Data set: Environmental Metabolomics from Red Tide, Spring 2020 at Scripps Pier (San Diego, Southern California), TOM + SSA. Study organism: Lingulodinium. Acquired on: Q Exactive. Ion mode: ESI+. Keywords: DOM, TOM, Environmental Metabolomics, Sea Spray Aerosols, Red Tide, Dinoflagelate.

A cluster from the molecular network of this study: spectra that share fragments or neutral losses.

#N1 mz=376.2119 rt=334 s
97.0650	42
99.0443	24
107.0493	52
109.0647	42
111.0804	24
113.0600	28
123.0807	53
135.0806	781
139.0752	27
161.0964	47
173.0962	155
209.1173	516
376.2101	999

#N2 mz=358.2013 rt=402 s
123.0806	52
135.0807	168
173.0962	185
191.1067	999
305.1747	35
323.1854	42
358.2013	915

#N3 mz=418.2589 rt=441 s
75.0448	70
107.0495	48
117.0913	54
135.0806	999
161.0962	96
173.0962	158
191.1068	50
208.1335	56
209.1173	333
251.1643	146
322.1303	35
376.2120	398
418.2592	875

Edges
N2 to N1: +18.0106, +H2O
N1 to N3: +42.0470, +C3H6

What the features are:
N1: [M+NH4]+ of C21H26O5. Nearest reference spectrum Bisphenol A (2,3-dihydroxypropyl) glycidyl ether, CC(C)(c1ccc(OCC(O)CO)cc1)c1ccc(OCC2CO2)cc1; the fit is partial, so an isomer is as likely.
N2: The ion is C21H28NO4+.
N3: The ion is C24H36NO5+.
